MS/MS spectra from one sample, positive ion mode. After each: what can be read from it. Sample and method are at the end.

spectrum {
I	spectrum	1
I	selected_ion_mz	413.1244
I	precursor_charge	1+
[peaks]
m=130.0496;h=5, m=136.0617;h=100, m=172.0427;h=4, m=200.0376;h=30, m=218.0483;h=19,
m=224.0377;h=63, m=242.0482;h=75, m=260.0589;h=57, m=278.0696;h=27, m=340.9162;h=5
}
C15H21N6O6S+; most likely C15H20N6O6S as [M+H]+. No structure assigned. Class: 5'-deoxyribonucleosides. Confidence 0.98. RT = 1.8 min.
Possible structures for C15H20N6O6S [M+H]+ (probability): CC(=O)NC(CSCC1OC(n2cnc3c(N)ncnc32)C(O)C1O)C(=O)O (in silico) 0.19; other 0.81
Peak formulas, by exact mass: m/z 130.0496 C5H8NO3+; m/z 136.0617 C5H6N5+; m/z 172.0427 C7H10NO2S+; m/z 200.0376 C8H10NO3S+; m/z 224.0377 C10H10NO3S+; m/z 242.0482 C10H12NO4S+

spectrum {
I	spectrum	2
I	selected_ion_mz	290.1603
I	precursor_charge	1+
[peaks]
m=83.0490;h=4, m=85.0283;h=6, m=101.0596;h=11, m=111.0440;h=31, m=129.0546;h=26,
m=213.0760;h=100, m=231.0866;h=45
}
Composition C13H24NO6+; not identified further. Class: Fatty Acyls. Confidence 1.00. RT = 2.2 min.
Peak formulas, by exact mass: m/z 83.0490 C5H7O+; m/z 85.0283 C4H5O2+; m/z 101.0596 C5H9O2+; m/z 111.0440 C6H7O2+; m/z 129.0546 C6H9O3+; m/z 213.0760 C10H13O5+ (C3H11NO lost); m/z 231.0866 C10H15O6+ (C3H9N lost)

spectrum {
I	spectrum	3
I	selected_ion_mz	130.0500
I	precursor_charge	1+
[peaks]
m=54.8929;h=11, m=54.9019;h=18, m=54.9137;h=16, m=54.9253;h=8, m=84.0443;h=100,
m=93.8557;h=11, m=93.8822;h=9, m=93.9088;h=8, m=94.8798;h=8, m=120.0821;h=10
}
Composition C5H8NO3+; not identified further. Class: Carboxylic acids and derivatives. Confidence 1.00. RT = 3.5 min.
Possible structures (probability): Pyroglutamic acid, O=C1CCC(C(=O)O)N1 as [M+H]+ 0.10; 4-hydroxy-2,3-dihydro-1H-pyrrole-2-carboxylic acid, O=C(O)C1CC(O)=CN1 as [M+H]+ 0.10; glutamic acid, NC(CCC(=O)O)C(=O)O as [M+H-H2O]+ 0.07; 1-formylazetidine-2-carboxylic acid, O=CN1CCC1C(=O)O as [M+H]+ 0.06; other 0.67
Peak formulas, by exact mass: m/z 84.0443 C4H6NO+ (CH2O2 lost)

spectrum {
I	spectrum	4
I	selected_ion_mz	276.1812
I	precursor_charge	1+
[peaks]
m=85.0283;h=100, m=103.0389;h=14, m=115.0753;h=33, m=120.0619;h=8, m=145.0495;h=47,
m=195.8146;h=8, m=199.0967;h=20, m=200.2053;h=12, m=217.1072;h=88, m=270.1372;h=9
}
acylcarnitine; CAR 6:0;O; C13H25NO5; [M+H]+. RT = 3.7 min.
Peak formulas, by exact mass: m/z 85.0283 C4H5O2+; m/z 103.0389 C4H7O3+; m/z 115.0753 C6H11O2+; m/z 145.0495 C6H9O4+; m/z 199.0967 C10H15O4+ (C3H11NO lost); m/z 217.1072 C10H17O5+ (C3H9N lost)

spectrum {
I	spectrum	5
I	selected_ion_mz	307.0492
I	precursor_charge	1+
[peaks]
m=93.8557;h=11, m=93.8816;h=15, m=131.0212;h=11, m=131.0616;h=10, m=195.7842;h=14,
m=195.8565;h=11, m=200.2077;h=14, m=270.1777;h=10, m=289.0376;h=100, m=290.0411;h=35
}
Unknown. RT = 4.3 min

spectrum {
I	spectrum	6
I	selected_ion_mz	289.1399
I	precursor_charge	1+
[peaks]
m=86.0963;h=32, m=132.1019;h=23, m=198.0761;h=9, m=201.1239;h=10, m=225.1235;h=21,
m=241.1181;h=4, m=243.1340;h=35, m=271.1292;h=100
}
C12H21N2O6+; most likely C12H20N2O6 as [M+H]+. No structure assigned. Class: Carboxylic acids and derivatives. Confidence 0.97. RT = 5.0 min.
Peak formulas, by exact mass: m/z 86.0963 C5H12N+; m/z 132.1019 C6H14NO2+; m/z 198.0761 C9H12NO4+ (C3H9NO2 lost); m/z 225.1235 C11H17N2O3+ (CH2O2 + H2O lost); m/z 241.1181 C11H17N2O4+ (CH4O2 lost); m/z 243.1340 C11H19N2O4+ (CH2O2 lost); m/z 271.1292 C12H19N2O5+ (H2O lost)

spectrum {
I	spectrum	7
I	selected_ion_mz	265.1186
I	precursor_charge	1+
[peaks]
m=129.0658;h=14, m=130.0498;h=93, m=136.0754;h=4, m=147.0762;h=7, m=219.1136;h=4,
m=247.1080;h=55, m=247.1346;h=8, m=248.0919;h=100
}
[M+H]+ of C13H16N2O4. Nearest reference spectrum Phenylacetylglutamine, NC(=O)CCC(NC(=O)Cc1ccccc1)C(=O)O; the fit is partial, so an isomer is as likely. Compound class: Carboxylic acids and derivatives. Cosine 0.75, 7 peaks. RT = 5.2 min.
Peak formulas, by exact mass: m/z 129.0658 C5H9N2O2+; m/z 130.0498 C5H8NO3+; m/z 136.0754 C8H10NO+; m/z 147.0762 C5H11N2O3+; m/z 247.1080 C13H15N2O3+ (H2O lost); m/z 248.0919 C13H14NO4+ (NH3 lost)

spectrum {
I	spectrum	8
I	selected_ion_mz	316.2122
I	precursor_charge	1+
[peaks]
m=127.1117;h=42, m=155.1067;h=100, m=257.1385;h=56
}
Composition C16H30NO5+; not identified further. Confidence 0.99. RT = 5.7 min.
Peak formulas, by exact mass: m/z 127.1117 C8H15O+; m/z 155.1067 C9H15O2+; m/z 257.1385 C13H21O5+ (C3H9N lost)

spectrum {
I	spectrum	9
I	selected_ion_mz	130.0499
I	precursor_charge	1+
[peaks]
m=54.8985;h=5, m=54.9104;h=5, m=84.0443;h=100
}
Composition C5H8NO3+; not identified further. Confidence 1.00. RT = 6.0 min.
Possible structures (probability): Pyroglutamic acid, O=C1CCC(C(=O)O)N1 as [M+H]+ 0.10; 4-hydroxy-2,3-dihydro-1H-pyrrole-2-carboxylic acid, O=C(O)C1CC(O)=CN1 as [M+H]+ 0.10; glutamic acid, NC(CCC(=O)O)C(=O)O as [M+H-H2O]+ 0.07; 1-formylazetidine-2-carboxylic acid, O=CN1CCC1C(=O)O as [M+H]+ 0.06; other 0.67
Peak formulas, by exact mass: m/z 84.0443 C4H6NO+ (CH2O2 lost)

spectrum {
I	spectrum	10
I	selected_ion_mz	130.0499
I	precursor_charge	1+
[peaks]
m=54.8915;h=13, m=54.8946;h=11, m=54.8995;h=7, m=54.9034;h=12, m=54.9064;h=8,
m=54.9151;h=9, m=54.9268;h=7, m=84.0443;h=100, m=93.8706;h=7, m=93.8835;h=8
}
Composition C5H8NO3+; not identified further. Confidence 1.00. RT = 7.0 min.
Possible structures (probability): Pyroglutamic acid, O=C1CCC(C(=O)O)N1 as [M+H]+ 0.10; 4-hydroxy-2,3-dihydro-1H-pyrrole-2-carboxylic acid, O=C(O)C1CC(O)=CN1 as [M+H]+ 0.10; glutamic acid, NC(CCC(=O)O)C(=O)O as [M+H-H2O]+ 0.07; 1-formylazetidine-2-carboxylic acid, O=CN1CCC1C(=O)O as [M+H]+ 0.06; other 0.67
Peak formulas, by exact mass: m/z 84.0443 C4H6NO+ (CH2O2 lost)

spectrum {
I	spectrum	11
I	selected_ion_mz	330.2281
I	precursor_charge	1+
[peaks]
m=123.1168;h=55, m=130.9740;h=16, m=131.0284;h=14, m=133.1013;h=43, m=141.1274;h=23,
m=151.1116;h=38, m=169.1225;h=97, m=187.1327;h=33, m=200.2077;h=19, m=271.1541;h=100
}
Composition C17H32NO5+; not identified further. Confidence 0.99. RT = 7.2 min.
Peak formulas, by exact mass: m/z 123.1168 C9H15+; m/z 133.1013 C10H13+; m/z 141.1274 C9H17O+; m/z 151.1116 C10H15O+; m/z 169.1225 C10H17O2+; m/z 187.1327 C10H19O3+; m/z 271.1541 C14H23O5+ (C3H9N lost)

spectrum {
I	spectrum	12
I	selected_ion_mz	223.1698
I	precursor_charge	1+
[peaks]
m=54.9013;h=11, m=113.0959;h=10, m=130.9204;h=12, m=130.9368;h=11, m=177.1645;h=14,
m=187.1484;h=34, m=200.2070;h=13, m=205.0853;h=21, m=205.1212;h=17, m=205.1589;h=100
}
Composition C14H23O2+; not identified further. Confidence 0.99. RT = 7.3 min.
Peak formulas, by exact mass: m/z 113.0959 C7H13O+; m/z 187.1484 C14H19+ (2 H2O lost); m/z 205.1589 C14H21O+ (H2O lost)

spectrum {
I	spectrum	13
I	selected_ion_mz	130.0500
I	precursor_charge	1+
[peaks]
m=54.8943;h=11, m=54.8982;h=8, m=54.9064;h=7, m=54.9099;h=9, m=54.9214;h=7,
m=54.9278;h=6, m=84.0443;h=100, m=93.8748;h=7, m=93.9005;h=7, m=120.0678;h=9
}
Composition C5H8NO3+; not identified further. Class: Carboxylic acids and derivatives. Confidence 1.00. RT = 7.8 min.
Possible structures (probability): Pyroglutamic acid, O=C1CCC(C(=O)O)N1 as [M+H]+ 0.10; 4-hydroxy-2,3-dihydro-1H-pyrrole-2-carboxylic acid, O=C(O)C1CC(O)=CN1 as [M+H]+ 0.10; glutamic acid, NC(CCC(=O)O)C(=O)O as [M+H-H2O]+ 0.07; 1-formylazetidine-2-carboxylic acid, O=CN1CCC1C(=O)O as [M+H]+ 0.06; other 0.67
Peak formulas, by exact mass: m/z 84.0443 C4H6NO+ (CH2O2 lost)

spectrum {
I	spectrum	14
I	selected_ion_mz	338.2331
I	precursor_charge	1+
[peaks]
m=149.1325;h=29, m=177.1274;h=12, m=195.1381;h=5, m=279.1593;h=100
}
Composition C19H32NO4+; not identified further. Class: Fatty Acyls. Confidence 1.00. RT = 8.0 min.
Peak formulas, by exact mass: m/z 149.1325 C11H17+; m/z 177.1274 C12H17O+; m/z 195.1381 C12H19O2+; m/z 279.1593 C16H23O4+ (C3H9N lost)

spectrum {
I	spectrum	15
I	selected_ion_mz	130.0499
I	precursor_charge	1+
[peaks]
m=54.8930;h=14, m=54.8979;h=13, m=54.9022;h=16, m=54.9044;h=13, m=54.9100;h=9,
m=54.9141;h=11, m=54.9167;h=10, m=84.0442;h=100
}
Composition C5H8NO3+; not identified further. Class: Carboxylic acids and derivatives. Confidence 1.00. RT = 8.6 min.
Possible structures (probability): Pyroglutamic acid, O=C1CCC(C(=O)O)N1 as [M+H]+ 0.10; 4-hydroxy-2,3-dihydro-1H-pyrrole-2-carboxylic acid, O=C(O)C1CC(O)=CN1 as [M+H]+ 0.10; glutamic acid, NC(CCC(=O)O)C(=O)O as [M+H-H2O]+ 0.07; 1-formylazetidine-2-carboxylic acid, O=CN1CCC1C(=O)O as [M+H]+ 0.06; other 0.67
Peak formulas, by exact mass: m/z 84.0442 C4H6NO+ (CH2O2 lost)

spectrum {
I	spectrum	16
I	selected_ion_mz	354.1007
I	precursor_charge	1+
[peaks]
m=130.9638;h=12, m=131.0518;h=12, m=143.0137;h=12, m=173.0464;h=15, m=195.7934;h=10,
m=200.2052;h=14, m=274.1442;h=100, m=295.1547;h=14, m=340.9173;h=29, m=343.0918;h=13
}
Not annotated. RT = 8.7 min

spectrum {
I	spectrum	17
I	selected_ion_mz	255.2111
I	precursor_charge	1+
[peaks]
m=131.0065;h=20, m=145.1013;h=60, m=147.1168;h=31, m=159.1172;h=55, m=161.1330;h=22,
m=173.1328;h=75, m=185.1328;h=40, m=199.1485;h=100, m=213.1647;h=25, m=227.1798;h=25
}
Composition C19H27+; not identified further. Confidence 1.00. RT = 8.8 min.
Peak formulas, by exact mass: m/z 145.1013 C11H13+; m/z 147.1168 C11H15+; m/z 159.1172 C12H15+ (C7H12 lost); m/z 161.1330 C12H17+ (C7H10 lost); m/z 173.1328 C13H17+ (C6H10 lost); m/z 185.1328 C14H17+ (C5H10 lost); m/z 199.1485 C15H19+ (C4H8 lost); m/z 227.1798 C17H23+ (C2H4 lost)

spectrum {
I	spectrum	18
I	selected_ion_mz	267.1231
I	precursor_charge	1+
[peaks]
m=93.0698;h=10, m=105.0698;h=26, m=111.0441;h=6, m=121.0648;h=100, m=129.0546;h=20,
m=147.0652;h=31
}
Composition C14H19O5+; not identified further. Confidence 0.99. RT = 9.5 min.
Peak formulas, by exact mass: m/z 93.0698 C7H9+; m/z 105.0698 C8H9+; m/z 111.0441 C6H7O2+; m/z 121.0648 C8H9O+; m/z 129.0546 C6H9O3+; m/z 147.0652 C6H11O4+

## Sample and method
Sample origin: Homo sapiens
Mass spectrometer: LTQ Orbitrap
Time: 360 min
Treatment: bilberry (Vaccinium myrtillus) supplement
Material: urine
Method: positive ionization, DDA, LTQ Orbitrap
Study: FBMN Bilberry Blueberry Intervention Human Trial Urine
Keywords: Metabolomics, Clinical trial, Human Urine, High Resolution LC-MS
